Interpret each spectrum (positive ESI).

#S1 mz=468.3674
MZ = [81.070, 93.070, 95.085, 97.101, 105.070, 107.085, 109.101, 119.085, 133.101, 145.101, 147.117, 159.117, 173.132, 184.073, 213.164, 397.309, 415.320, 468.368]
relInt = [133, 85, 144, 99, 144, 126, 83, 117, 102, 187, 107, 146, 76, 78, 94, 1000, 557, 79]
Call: Composition C27H50NO5+; not identified further. Class: Steroids and steroid derivatives. (p = 1.00). Eluted at 7.0 min.
Assigned peaks: 468.368 precursor; 415.320 C27H43O3+ loss of 2 H2O + NH3; 397.309 C27H41O2+ loss of H9NO3; 213.164 C16H21+; 173.132 C13H17+; 159.117 C12H15+; 147.117 C11H15+; 145.101 C11H13+; 133.101 C10H13+; 119.085 C9H11+; 109.101 C8H13+; 107.085 C8H11+; 105.070 C8H9+; 97.101 C7H13+; 95.085 C7H11+; 93.070 C7H9+; 81.070 C6H9+

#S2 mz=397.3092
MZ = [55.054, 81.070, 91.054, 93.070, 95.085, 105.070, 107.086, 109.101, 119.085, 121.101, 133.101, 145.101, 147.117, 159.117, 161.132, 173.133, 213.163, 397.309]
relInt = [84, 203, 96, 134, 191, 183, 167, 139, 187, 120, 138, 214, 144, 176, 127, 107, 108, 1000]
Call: Composition C27H41O2+; not identified further. Class: Steroids and steroid derivatives. (p = 1.00) May be an in-source fragment of S1. Eluted at 7.0 min.
Assigned peaks: 397.309 precursor; 213.163 C16H21+ loss of C11H20O2; 173.133 C13H17+; 161.132 C12H17+; 159.117 C12H15+; 147.117 C11H15+; 145.101 C11H13+; 133.101 C10H13+; 121.101 C9H13+; 119.085 C9H11+; 109.101 C8H13+; 107.086 C8H11+; 105.070 C8H9+; 95.085 C7H11+; 93.070 C7H9+; 91.054 C7H7+; 81.070 C6H9+; 55.054 C4H7+

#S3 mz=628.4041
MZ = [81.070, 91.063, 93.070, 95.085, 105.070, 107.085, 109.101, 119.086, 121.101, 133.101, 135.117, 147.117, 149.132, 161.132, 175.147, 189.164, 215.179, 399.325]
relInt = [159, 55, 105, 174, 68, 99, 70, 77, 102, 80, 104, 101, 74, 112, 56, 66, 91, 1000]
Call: Likely formula C33H54O10 ([M+NH4]+, ion C33H58NO10+). Class: Steroids and steroid derivatives. (p = 0.97). Eluted at 7.0 min.
Assigned peaks: 399.325 C27H43O2+; 215.179 C16H23+; 189.164 C14H21+; 175.147 C13H19+; 161.132 C12H17+; 149.132 C11H17+; 147.117 C11H15+; 135.117 C10H15+; 133.101 C10H13+; 121.101 C9H13+; 119.086 C9H11+; 109.101 C8H13+; 107.085 C8H11+; 105.070 C8H9+; 95.085 C7H11+; 93.070 C7H9+; 81.070 C6H9+

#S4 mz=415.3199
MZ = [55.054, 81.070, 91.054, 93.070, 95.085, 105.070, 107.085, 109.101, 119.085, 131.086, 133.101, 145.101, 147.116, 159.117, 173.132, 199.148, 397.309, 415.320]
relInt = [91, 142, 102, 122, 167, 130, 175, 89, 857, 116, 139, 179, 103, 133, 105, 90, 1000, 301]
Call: Composition C27H43O3+; not identified further. (p = 1.00) Possibly an in-source product of S1. Eluted at 7.0 min.
Assigned peaks: 415.320 precursor; 397.309 C27H41O2+ loss of H2O; 199.148 C15H19+; 173.132 C13H17+; 159.117 C12H15+; 147.116 C11H15+; 145.101 C11H13+; 133.101 C10H13+; 131.086 C10H11+; 119.085 C9H11+; 109.101 C8H13+; 107.085 C8H11+; 105.070 C8H9+; 95.085 C7H11+; 93.070 C7H9+; 91.054 C7H7+; 81.070 C6H9+; 55.054 C4H7+

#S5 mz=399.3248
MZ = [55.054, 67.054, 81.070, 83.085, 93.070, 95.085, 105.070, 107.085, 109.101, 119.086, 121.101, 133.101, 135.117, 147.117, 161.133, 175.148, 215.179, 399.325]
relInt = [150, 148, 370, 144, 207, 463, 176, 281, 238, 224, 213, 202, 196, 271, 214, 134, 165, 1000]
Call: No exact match. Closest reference: ChenoDeoxyCholic acid, CC(CCC(=O)O)C1CCC2C3C(O)CC4CC(O)CCC4(C)C3CCC12C ([M+H-2H2O]+ 357.2788), shifted by +42.0470 (+C3H6). That gives C27H43O2+. The link is tentative. May be an in-source fragment of S3. Eluted at 7.0 min.
Assigned peaks: 399.325 precursor; 215.179 C16H23+ loss of C11H20O2; 175.148 C13H19+; 161.133 C12H17+; 147.117 C11H15+; 135.117 C10H15+; 133.101 C10H13+; 121.101 C9H13+; 119.086 C9H11+; 109.101 C8H13+; 107.085 C8H11+; 105.070 C8H9+; 95.085 C7H11+; 93.070 C7H9+; 83.085 C6H11+; 81.070 C6H9+; 67.054 C5H7+; 55.054 C4H7+

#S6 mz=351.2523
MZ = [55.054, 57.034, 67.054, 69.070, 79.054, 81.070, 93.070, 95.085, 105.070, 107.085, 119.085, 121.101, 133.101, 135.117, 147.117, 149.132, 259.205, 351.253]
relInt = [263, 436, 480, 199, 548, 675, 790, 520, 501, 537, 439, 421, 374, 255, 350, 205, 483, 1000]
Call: Composition C21H35O4+; not identified further. (p = 1.00). Eluted at 7.0 min.
Assigned peaks: 351.253 precursor; 259.205 C18H27O+ loss of C3H8O3; 149.132 C11H17+; 147.117 C11H15+; 135.117 C10H15+; 133.101 C10H13+; 121.101 C9H13+; 119.085 C9H11+; 107.085 C8H11+; 105.070 C8H9+; 95.085 C7H11+; 93.070 C7H9+; 81.070 C6H9+; 79.054 C6H7+; 69.070 C5H9+; 67.054 C5H7+; 57.034 C3H5O+; 55.054 C4H7+

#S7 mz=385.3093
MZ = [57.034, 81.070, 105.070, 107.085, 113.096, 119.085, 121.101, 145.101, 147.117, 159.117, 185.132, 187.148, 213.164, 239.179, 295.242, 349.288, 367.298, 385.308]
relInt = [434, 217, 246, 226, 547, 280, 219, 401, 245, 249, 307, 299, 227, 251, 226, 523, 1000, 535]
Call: Composition C26H41O2+; not identified further. Class: Steroids and steroid derivatives. (p = 0.99). Eluted at 7.1 min.
Assigned peaks: 385.308 precursor; 367.298 C26H39O+ loss of H2O; 349.288 C26H37+ loss of 2 H2O; 295.242 C22H31+ loss of C4H10O2; 239.179 C18H23+ loss of C8H18O2; 213.164 C16H21+ loss of C10H20O2; 187.148 C14H19+ loss of C12H22O2; 185.132 C14H17+; 159.117 C12H15+; 147.117 C11H15+; 145.101 C11H13+; 121.101 C9H13+; 119.085 C9H11+; 113.096 C7H13O+; 107.085 C8H11+; 105.070 C8H9+; 81.070 C6H9+; 57.034 C3H5O+

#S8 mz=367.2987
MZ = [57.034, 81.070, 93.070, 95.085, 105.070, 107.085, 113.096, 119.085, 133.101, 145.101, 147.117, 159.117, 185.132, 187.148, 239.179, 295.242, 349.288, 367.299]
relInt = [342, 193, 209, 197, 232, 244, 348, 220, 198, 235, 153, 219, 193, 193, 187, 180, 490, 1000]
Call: Composition C26H39O+; not identified further. Class: Steroids and steroid derivatives. (p = 1.00). Eluted at 7.1 min.
Assigned peaks: 367.299 precursor; 349.288 C26H37+ loss of H2O; 295.242 C22H31+ loss of C4H8O; 239.179 C18H23+ loss of C8H16O; 187.148 C14H19+ loss of C12H20O; 185.132 C14H17+ loss of C12H22O; 159.117 C12H15+; 147.117 C11H15+; 145.101 C11H13+; 133.101 C10H13+; 119.085 C9H11+; 113.096 C7H13O+; 107.085 C8H11+; 105.070 C8H9+; 95.085 C7H11+; 93.070 C7H9+; 81.070 C6H9+; 57.034 C3H5O+

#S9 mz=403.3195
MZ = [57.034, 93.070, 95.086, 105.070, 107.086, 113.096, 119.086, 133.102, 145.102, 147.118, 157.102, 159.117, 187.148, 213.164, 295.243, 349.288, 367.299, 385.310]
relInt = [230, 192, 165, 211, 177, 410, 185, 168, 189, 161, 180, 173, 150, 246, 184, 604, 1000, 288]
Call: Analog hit: 2alpha,3beta,12alpha,21,24(R),25-Hexahydroxylanost-8-ene | CC(C)(O)C(O)CCC(CO)C1CCC2(C)C3=C(CC(O)C12C)C1(C)CC(O)C(O)C(C)(C)C1CC3 | [M+H-H2O]+ | delta -88.0524 | -C4H8O2. That gives C26H43O3+. Treat the relationship as a lead only. Eluted at 7.1 min.
Assigned peaks: 385.310 C26H41O2+ loss of H2O; 367.299 C26H39O+ loss of 2 H2O; 349.288 C26H37+ loss of 3 H2O; 213.164 C16H21+ loss of C10H22O3; 187.148 C14H19+; 159.117 C12H15+; 157.102 C12H13+; 147.118 C11H15+; 145.102 C11H13+; 133.102 C10H13+; 119.086 C9H11+; 113.096 C7H13O+; 107.086 C8H11+; 105.070 C8H9+; 95.086 C7H11+; 93.070 C7H9+

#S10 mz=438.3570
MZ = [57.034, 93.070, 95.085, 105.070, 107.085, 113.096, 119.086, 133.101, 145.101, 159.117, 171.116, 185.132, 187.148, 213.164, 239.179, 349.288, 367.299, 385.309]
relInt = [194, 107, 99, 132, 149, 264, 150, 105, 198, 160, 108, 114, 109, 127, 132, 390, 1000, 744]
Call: Composition C26H48NO4+; not identified further. Class: Steroids and steroid derivatives. (p = 1.00). Eluted at 7.1 min.
Assigned peaks: 385.309 C26H41O2+ loss of 2 H2O + NH3; 367.299 C26H39O+ loss of H9NO3; 349.288 C26H37+ loss of H11NO4; 239.179 C18H23+ loss of C8H25NO4; 213.164 C16H21+; 187.148 C14H19+; 185.132 C14H17+; 171.116 C13H15+; 159.117 C12H15+; 145.101 C11H13+; 133.101 C10H13+; 119.086 C9H11+; 113.096 C7H13O+; 107.085 C8H11+; 105.070 C8H9+; 95.085 C7H11+; 93.070 C7H9+; 57.034 C3H5O+

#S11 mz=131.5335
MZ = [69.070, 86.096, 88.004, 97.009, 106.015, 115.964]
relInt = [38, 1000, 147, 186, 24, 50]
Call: Unknown. Eluted at 7.2 min.

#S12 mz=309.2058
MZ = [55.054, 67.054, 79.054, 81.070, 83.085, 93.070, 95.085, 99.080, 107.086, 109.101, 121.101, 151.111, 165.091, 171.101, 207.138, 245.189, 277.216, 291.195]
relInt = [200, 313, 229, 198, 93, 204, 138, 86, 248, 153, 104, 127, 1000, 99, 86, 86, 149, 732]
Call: Likely formula C18H28O4 ([M+H]+, ion C18H29O4+). (p = 0.91). Eluted at 7.2 min.
Assigned peaks: 291.195 C18H27O3+ loss of H2O; 245.189 C17H25O+ loss of CH2O2 + H2O; 207.138 C13H19O2+ loss of C5H10O2; 171.101 C9H15O3+ loss of C9H14O; 165.091 C10H13O2+ loss of C8H16O2; 151.111 C10H15O+ loss of C8H14O3; 121.101 C9H13+ loss of C9H16O4; 109.101 C8H13+; 107.086 C8H11+; 99.080 C6H11O+; 95.085 C7H11+; 93.070 C7H9+; 83.085 C6H11+; 81.070 C6H9+; 79.054 C6H7+; 67.054 C5H7+; 55.054 C4H7+

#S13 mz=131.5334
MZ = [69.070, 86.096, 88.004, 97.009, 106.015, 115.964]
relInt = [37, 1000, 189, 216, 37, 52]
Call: No confident match or formula. Eluted at 7.3 min.

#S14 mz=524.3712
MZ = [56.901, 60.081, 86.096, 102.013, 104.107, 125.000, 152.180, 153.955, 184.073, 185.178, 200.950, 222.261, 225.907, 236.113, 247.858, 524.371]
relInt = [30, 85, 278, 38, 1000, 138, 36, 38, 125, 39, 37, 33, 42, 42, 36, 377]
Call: C26H55NO7P, [M]+: LPC 18:0 or an isomer (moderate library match). Belongs to lysophosphatidylcholine. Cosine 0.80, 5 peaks. Eluted at 7.4 min.
Assigned peaks: 524.371 precursor; 184.073 C5H15NO4P+; 125.000 C2H6O4P+; 104.107 C5H14NO+; 86.096 C5H12N+; 60.081 C3H10N+

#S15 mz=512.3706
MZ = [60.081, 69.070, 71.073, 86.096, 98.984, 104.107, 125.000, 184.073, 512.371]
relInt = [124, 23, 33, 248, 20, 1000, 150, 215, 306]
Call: Composition C25H55NO7P+; not identified further. Class: Glycerophospholipids. (p = 0.94). Eluted at 7.5 min.
Assigned peaks: 512.371 precursor; 184.073 C5H15NO4P+; 125.000 C2H6O4P+; 104.107 C5H14NO+; 86.096 C5H12N+; 60.081 C3H10N+

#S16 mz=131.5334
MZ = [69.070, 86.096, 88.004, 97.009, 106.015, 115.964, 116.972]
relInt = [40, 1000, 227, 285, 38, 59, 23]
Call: No annotation. Eluted at 7.7 min.

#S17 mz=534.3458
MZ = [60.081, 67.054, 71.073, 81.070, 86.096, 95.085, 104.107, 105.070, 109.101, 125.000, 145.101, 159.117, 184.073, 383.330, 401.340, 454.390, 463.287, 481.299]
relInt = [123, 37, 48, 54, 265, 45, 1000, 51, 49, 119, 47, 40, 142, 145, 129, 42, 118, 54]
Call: Composition C27H52NO7S+; not identified further. Class: Steroids and steroid derivatives. (p = 0.92). Eluted at 8.0 min.
Assigned peaks: 481.299 C27H45O5S+ loss of 2 H2O + NH3; 463.287 C27H43O4S+ loss of H9NO3; 454.390 C27H52NO4+ loss of SO3; 184.073 C9H12O4+•; 159.117 C12H15+; 145.101 C11H13+; 109.101 C8H13+; 105.070 C8H9+; 95.085 C7H11+; 81.070 C6H9+

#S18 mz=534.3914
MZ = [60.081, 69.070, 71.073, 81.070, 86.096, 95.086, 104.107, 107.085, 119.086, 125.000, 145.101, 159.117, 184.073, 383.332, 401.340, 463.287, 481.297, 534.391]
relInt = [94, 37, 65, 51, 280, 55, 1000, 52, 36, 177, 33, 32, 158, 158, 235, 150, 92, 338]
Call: Composition C28H57NO6P+; not identified further. Class: Glycerophospholipids. (p = 0.99). Eluted at 8.0 min.
Assigned peaks: 534.391 precursor; 401.340 C27H45O2+ loss of CH12NO4P; 184.073 C5H15NO4P+; 125.000 C2H6O4P+; 107.085 C8H11+; 104.107 C5H14NO+; 95.086 C7H11+; 86.096 C5H12N+; 81.070 C6H9+; 60.081 C3H10N+

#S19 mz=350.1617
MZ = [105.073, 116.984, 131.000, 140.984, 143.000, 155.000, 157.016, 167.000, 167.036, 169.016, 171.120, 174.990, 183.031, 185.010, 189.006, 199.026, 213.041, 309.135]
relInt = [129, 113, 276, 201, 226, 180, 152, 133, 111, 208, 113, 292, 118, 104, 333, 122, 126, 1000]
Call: Unknown. Eluted at 8.2 min.

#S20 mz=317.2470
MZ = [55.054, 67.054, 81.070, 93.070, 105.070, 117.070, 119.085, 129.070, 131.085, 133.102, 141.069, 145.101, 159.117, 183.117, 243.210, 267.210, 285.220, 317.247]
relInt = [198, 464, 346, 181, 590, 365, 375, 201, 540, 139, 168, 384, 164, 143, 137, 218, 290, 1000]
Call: Composition C21H33O2+; not identified further. (p = 1.00). Eluted at 8.2 min.
Assigned peaks: 317.247 precursor; 285.220 C20H29O+ loss of CH4O; 267.210 C20H27+ loss of CH6O2; 243.210 C18H27+ loss of C3H6O2; 159.117 C12H15+ loss of C9H18O2; 145.101 C11H13+ loss of C10H20O2; 141.069 C11H9+ loss of C10H24O2; 133.102 C10H13+ loss of C11H20O2; 131.085 C10H11+ loss of C11H22O2; 129.070 C10H9+ loss of C11H24O2; 119.085 C9H11+ loss of C12H22O2; 117.070 C9H9+; 105.070 C8H9+; 93.070 C7H9+; 81.070 C6H9+; 67.054 C5H7+; 55.054 C4H7+

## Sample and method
Species: Mus musculus
Acquired on: Q Exactive
Material: ileum
Extract: 70% methanol
Study: BAAT knockout mouse metabolome
